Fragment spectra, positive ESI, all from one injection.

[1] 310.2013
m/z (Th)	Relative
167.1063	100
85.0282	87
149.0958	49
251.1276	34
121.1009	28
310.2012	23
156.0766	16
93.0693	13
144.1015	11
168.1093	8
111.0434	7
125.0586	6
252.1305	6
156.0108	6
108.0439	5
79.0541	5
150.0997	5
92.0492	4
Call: Fragments are those of a acylcarnitine. Mass fits CAR 10:3, C17H27NO4, as [M+H]+. Observed at 225 s.
Annotated peaks: 79.0541 C6H7+; 85.0282 C4H5O2+; 92.0492 C6H6N+; 93.0693 C7H9+; 108.0439 C6H6NO+; 111.0434 C6H7O2+ (C11H21NO2 lost); 121.1009 C9H13+ (C8H15NO4 lost); 125.0586 C7H9O2+ (C10H19NO2 lost); 144.1015 C7H14NO2+ (C10H14O2 lost); 149.0958 C10H13O+ (C7H15NO3 lost); 167.1063 C10H15O2+ (C7H13NO2 lost); 251.1276 C14H19O4+ (C3H9N lost); 310.2012 precursor

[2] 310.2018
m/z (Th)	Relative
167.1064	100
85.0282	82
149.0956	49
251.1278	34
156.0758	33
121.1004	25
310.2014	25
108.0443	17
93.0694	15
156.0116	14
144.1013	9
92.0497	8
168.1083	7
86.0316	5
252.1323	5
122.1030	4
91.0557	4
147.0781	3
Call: acylcarnitine; CAR 10:3; C17H27NO4; [M+H]+. The chain is known only by its carbons and double bonds. Observed at 223 s.
Annotated peaks: 85.0282 C4H5O2+; 92.0497 C6H6N+; 93.0694 C7H9+; 108.0443 C6H6NO+; 121.1004 C9H13+ (C8H15NO4 lost); 144.1013 C7H14NO2+ (C10H14O2 lost); 149.0956 C10H13O+ (C7H15NO3 lost); 167.1064 C10H15O2+ (C7H13NO2 lost); 251.1278 C14H19O4+ (C3H9N lost); 310.2014 precursor

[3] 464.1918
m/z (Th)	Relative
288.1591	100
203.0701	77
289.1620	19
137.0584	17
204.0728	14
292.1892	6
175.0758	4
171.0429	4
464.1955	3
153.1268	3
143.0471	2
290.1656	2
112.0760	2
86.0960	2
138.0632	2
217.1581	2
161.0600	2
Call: C23H30NO9+; most likely C23H29NO9 as [M+H]+. No structure assigned. Class: Organooxygen compounds. Observed at 229 s.
Chance of each structure for C23H29NO9 [M+H]+: COc1cc(C=CC=CC(=O)N2CCCCC2)ccc1OC1OC(C(=O)O)C(O)C(O)C1O (in silico): 0.21; COc1ccc(C=CC=CC(=O)N2CCCCC2)cc1OC1OC(C(=O)O)C(O)C(O)C1O (in silico): 0.03; something else: 0.76
Annotated peaks: 137.0584 C8H9O2+; 203.0701 C12H11O3+; 288.1591 C17H22NO3+ (C6H8O6 lost); 292.1892 C17H26NO3+ (C6H4O6 lost); 464.1955 precursor

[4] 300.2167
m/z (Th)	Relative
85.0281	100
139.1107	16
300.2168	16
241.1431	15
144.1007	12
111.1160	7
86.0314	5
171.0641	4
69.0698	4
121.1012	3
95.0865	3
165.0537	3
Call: Level 3: CAR 9:1 | C16H29NO4 | [M+H]+. Observed at 233 s.
Annotated peaks: 85.0281 C4H5O2+; 111.1160 C8H15+ (C8H15NO4 lost); 139.1107 C9H15O+ (C7H15NO3 lost); 144.1007 C7H14NO2+ (C9H16O2 lost); 241.1431 C13H21O4+ (C3H9N lost); 300.2168 precursor

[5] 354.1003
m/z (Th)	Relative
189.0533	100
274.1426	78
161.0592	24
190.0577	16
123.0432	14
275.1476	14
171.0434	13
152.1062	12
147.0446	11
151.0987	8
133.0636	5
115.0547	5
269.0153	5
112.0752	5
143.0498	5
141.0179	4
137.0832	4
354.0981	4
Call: C16H20NO6S+; most likely C16H19NO6S as [M+H]+. No structure assigned. Observed at 233 s.
Chance of each structure for C16H19NO6S [M+H]+: O=C(C=CC=Cc1ccc(O)c(OS(=O)(=O)O)c1)N1CCCCC1 (in silico): 0.08; O=C(C=CC=Cc1ccc(OS(=O)(=O)O)c(O)c1)N1CCCCC1 (in silico): 0.07; something else: 0.85
Annotated peaks: 112.0752 C6H10NO+; 115.0547 C9H7+; 123.0432 C7H7O2+; 133.0636 C9H9O+; 141.0179 C6H5O4+; 143.0498 C10H7O+; 147.0446 C9H7O2+; 152.1062 C9H14NO+; 161.0592 C10H9O2+ (C6H11NO4S lost); 171.0434 C11H7O2+ (C5H13NO4S lost); 189.0533 C11H9O3+ (C5H11NO3S lost); 274.1426 C16H20NO3+ (SO3 lost); 354.0981 precursor

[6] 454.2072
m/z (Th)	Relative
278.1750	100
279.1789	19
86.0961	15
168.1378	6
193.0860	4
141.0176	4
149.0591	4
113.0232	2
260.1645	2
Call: C22H32NO9+; most likely C22H31NO9 as [M+H]+. No structure assigned. Class: Organooxygen compounds. Observed at 227 s.
Chance of each structure for C22H31NO9 [M+H]+: O=C(O)C1OC(Oc2cc(CCCCC(=O)N3CCCCC3)ccc2O)C(O)C(O)C1O (in silico): 0.12; O=C(O)C1OC(Oc2ccc(CCCCC(=O)N3CCCCC3)cc2O)C(O)C(O)C1O (in silico): 0.10; something else: 0.78
Annotated peaks: 86.0961 C5H12N+; 141.0176 C6H5O4+; 168.1378 C10H18NO+; 193.0860 C11H13O3+; 278.1750 C16H24NO3+ (C6H8O6 lost)

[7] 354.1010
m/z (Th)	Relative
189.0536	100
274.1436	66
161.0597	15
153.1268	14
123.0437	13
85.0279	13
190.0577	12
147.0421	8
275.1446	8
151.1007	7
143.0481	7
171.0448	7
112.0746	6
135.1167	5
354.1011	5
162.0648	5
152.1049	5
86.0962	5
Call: C16H20NO6S+; most likely C16H19NO6S as [M+H]+. No structure assigned. Observed at 230 s.
Chance of each structure for C16H19NO6S [M+H]+: O=C(C=CC=Cc1ccc(O)c(OS(=O)(=O)O)c1)N1CCCCC1 (in silico): 0.08; O=C(C=CC=Cc1ccc(OS(=O)(=O)O)c(O)c1)N1CCCCC1 (in silico): 0.07; something else: 0.85
Annotated peaks: 85.0279 C4H5O2+; 86.0962 C5H12N+; 112.0746 C6H10NO+; 123.0437 C7H7O2+; 135.1167 C10H15+; 143.0481 C10H7O+; 153.1268 C10H17O+; 161.0597 C10H9O2+ (C6H11NO4S lost); 189.0536 C11H9O3+ (C5H11NO3S lost); 274.1436 C16H20NO3+ (SO3 lost); 354.1011 precursor

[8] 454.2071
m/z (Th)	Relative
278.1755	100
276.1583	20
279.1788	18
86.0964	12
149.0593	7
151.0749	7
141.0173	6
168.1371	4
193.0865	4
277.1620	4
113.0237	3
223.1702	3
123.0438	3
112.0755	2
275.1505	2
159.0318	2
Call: C22H32NO9+; most likely C22H31NO9 as [M+H]+. No structure assigned. Class: Organooxygen compounds. Observed at 217 s.
Chance of each structure for C22H31NO9 [M+H]+: O=C(O)C1OC(Oc2cc(CCCCC(=O)N3CCCCC3)ccc2O)C(O)C(O)C1O (in silico): 0.12; O=C(O)C1OC(Oc2ccc(CCCCC(=O)N3CCCCC3)cc2O)C(O)C(O)C1O (in silico): 0.10; something else: 0.78
Annotated peaks: 86.0964 C5H12N+; 141.0173 C6H5O4+; 149.0593 C9H9O2+; 151.0749 C9H11O2+; 276.1583 C16H22NO3+ (C6H10O6 lost); 278.1755 C16H24NO3+ (C6H8O6 lost)

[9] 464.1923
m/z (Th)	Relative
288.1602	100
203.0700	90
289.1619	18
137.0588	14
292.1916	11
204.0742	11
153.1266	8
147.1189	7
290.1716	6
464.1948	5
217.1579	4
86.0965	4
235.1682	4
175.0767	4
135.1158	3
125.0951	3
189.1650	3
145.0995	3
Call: C23H30NO9+; most likely C23H29NO9 as [M+H]+. No structure assigned. Class: Organooxygen compounds. Observed at 228 s.
Chance of each structure for C23H29NO9 [M+H]+: COc1cc(C=CC=CC(=O)N2CCCCC2)ccc1OC1OC(C(=O)O)C(O)C(O)C1O (in silico): 0.20; something else: 0.80
Annotated peaks: 86.0965 C5H12N+; 137.0588 C8H9O2+; 153.1266 C10H17O+; 203.0700 C12H11O3+; 217.1579 C15H21O+; 288.1602 C17H22NO3+ (C6H8O6 lost); 464.1948 precursor

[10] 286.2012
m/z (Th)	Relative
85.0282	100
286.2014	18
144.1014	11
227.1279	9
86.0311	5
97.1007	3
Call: Composition C15H28NO4+; not identified further. Class: Fatty Acyls. Observed at 215 s.
Annotated peaks: 85.0282 C4H5O2+; 144.1014 C7H14NO2+ (C8H14O2 lost); 227.1279 C12H19O4+ (C3H9N lost); 286.2014 precursor

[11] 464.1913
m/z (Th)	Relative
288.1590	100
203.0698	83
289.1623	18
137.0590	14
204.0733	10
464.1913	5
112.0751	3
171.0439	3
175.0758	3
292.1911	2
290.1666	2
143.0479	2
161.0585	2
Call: C23H30NO9+; most likely C23H29NO9 as [M+H]+. No structure assigned. Class: Organooxygen compounds. Observed at 232 s.
Chance of each structure for C23H29NO9 [M+H]+: COc1cc(C=CC=CC(=O)N2CCCCC2)ccc1OC1OC(C(=O)O)C(O)C(O)C1O (in silico): 0.21; COc1ccc(C=CC=CC(=O)N2CCCCC2)cc1OC1OC(C(=O)O)C(O)C(O)C1O (in silico): 0.03; something else: 0.76
Annotated peaks: 137.0590 C8H9O2+; 203.0698 C12H11O3+; 288.1590 C17H22NO3+ (C6H8O6 lost); 464.1913 precursor

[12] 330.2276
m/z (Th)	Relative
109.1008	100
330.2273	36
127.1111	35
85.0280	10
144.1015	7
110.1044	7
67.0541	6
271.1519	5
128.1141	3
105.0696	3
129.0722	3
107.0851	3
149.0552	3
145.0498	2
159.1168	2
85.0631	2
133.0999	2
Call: Composition C17H32NO5+; not identified further. Observed at 227 s.
Annotated peaks: 67.0541 C5H7+; 85.0280 C4H5O2+; 109.1008 C8H13+; 127.1111 C8H15O+; 144.1015 C7H14NO2+ (C10H18O3 lost); 330.2273 precursor

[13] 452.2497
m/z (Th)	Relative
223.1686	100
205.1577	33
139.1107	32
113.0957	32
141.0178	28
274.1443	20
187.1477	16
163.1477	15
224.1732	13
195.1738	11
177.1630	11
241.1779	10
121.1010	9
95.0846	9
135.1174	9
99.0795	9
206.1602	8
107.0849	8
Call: C20H38NO10+; most likely C20H34O10 as [M+NH4]+. No structure assigned. Observed at 239 s.
Annotated peaks: 95.0846 C7H11+; 99.0795 C6H11O+; 107.0849 C8H11+; 113.0957 C7H13O+; 121.1010 C9H13+; 135.1174 C10H15+; 139.1107 C9H15O+; 141.0178 C6H5O4+; 163.1477 C12H19+; 177.1630 C13H21+; 187.1477 C14H19+; 195.1738 C13H23O+; 205.1577 C14H21O+; 223.1686 C14H23O2+

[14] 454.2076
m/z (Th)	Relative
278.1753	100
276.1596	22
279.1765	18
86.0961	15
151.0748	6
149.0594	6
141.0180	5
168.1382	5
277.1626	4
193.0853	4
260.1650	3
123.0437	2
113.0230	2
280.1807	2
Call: C22H32NO9+; most likely C22H31NO9 as [M+H]+. No structure assigned. Class: Organooxygen compounds. Observed at 219 s.
Chance of each structure for C22H31NO9 [M+H]+: O=C(O)C1OC(Oc2cc(CCCCC(=O)N3CCCCC3)ccc2O)C(O)C(O)C1O (in silico): 0.12; O=C(O)C1OC(Oc2ccc(CCCCC(=O)N3CCCCC3)cc2O)C(O)C(O)C1O (in silico): 0.10; something else: 0.78
Annotated peaks: 86.0961 C5H12N+; 141.0180 C6H5O4+; 149.0594 C9H9O2+; 151.0748 C9H11O2+; 168.1382 C10H18NO+; 276.1596 C16H22NO3+ (C6H10O6 lost); 278.1753 C16H24NO3+ (C6H8O6 lost)

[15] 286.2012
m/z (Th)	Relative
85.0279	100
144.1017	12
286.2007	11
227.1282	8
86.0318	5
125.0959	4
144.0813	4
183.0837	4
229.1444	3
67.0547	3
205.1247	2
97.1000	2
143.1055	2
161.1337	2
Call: Fragments are those of a acylcarnitine. Mass fits CAR 8:1, C15H27NO4, as [M+H]+. The chain is known only by its carbons and double bonds. Observed at 222 s.
Annotated peaks: 85.0279 C4H5O2+; 125.0959 C8H13O+ (C7H15NO3 lost); 144.1017 C7H14NO2+ (C8H14O2 lost); 227.1282 C12H19O4+ (C3H9N lost); 286.2007 precursor

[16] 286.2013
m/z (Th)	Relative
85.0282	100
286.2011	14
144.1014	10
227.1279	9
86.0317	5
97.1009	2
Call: Composition C15H28NO4+; not identified further. Class: Fatty Acyls. Observed at 217 s.
Annotated peaks: 85.0282 C4H5O2+; 144.1014 C7H14NO2+ (C8H14O2 lost); 227.1279 C12H19O4+ (C3H9N lost); 286.2011 precursor

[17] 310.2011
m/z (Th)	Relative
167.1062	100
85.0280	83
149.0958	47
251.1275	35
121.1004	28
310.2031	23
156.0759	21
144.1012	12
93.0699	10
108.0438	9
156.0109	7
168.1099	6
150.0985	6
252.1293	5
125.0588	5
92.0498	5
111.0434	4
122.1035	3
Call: CAR 10:3, C17H27NO4, [M+H]+; acylcarnitine by its class-specific fragments. Observed at 223 s.
Annotated peaks: 85.0280 C4H5O2+; 92.0498 C6H6N+; 93.0699 C7H9+; 108.0438 C6H6NO+; 111.0434 C6H7O2+ (C11H21NO2 lost); 121.1004 C9H13+ (C8H15NO4 lost); 125.0588 C7H9O2+ (C10H19NO2 lost); 144.1012 C7H14NO2+ (C10H14O2 lost); 149.0958 C10H13O+ (C7H15NO3 lost); 167.1062 C10H15O2+ (C7H13NO2 lost); 251.1275 C14H19O4+ (C3H9N lost); 310.2031 precursor

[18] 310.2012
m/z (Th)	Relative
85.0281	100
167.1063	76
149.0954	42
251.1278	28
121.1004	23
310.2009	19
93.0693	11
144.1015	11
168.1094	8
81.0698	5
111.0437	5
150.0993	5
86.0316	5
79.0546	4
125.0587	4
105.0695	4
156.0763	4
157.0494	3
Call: Fragments are those of a acylcarnitine. Mass fits CAR 10:3, C17H27NO4, as [M+H]+. The chain is known only by its carbons and double bonds. Observed at 230 s.
Annotated peaks: 79.0546 C6H7+; 81.0698 C6H9+; 85.0281 C4H5O2+; 93.0693 C7H9+; 111.0437 C6H7O2+ (C11H21NO2 lost); 121.1004 C9H13+ (C8H15NO4 lost); 125.0587 C7H9O2+ (C10H19NO2 lost); 144.1015 C7H14NO2+ (C10H14O2 lost); 149.0954 C10H13O+ (C7H15NO3 lost); 167.1063 C10H15O2+ (C7H13NO2 lost); 251.1278 C14H19O4+ (C3H9N lost); 310.2009 precursor

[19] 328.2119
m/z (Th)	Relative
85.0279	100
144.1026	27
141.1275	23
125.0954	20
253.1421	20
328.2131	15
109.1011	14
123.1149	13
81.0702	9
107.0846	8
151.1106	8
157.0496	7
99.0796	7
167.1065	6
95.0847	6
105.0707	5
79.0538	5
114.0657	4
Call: Lipid: CAR 10:2;O (C17H29NO5, [M+H]+). Observed at 214 s.
Annotated peaks: 79.0538 C6H7+; 81.0702 C6H9+; 85.0279 C4H5O2+; 95.0847 C7H11+; 99.0796 C6H11O+; 107.0846 C8H11+; 109.1011 C8H13+; 125.0954 C8H13O+; 141.1275 C9H17O+ (C8H13NO4 lost); 144.1026 C7H14NO2+ (C10H16O3 lost); 151.1106 C10H15O+ (C7H15NO4 lost); 157.0496 C7H9O4+ (C10H21NO lost); 167.1065 C10H15O2+ (C7H15NO3 lost); 253.1421 C14H21O4+ (C3H9NO lost); 328.2131 precursor

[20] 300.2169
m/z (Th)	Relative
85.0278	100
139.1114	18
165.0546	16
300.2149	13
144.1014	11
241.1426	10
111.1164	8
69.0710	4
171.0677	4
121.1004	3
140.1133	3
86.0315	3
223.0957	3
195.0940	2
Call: Lipid: CAR 9:1 (C16H29NO4, [M+H]+). The chain is known only by its carbons and double bonds. Observed at 232 s.
Annotated peaks: 85.0278 C4H5O2+; 111.1164 C8H15+ (C8H15NO4 lost); 139.1114 C9H15O+ (C7H15NO3 lost); 144.1014 C7H14NO2+ (C9H16O2 lost); 165.0546 C9H9O3+ (C7H21NO lost); 241.1426 C13H21O4+ (C3H9N lost); 300.2149 precursor

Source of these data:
Organism: Homo sapiens
Acquired on: maXis
Run details: material: urine; treatment: storage in freezer for 3 months
Project: Urine Storage Study 5.16.22
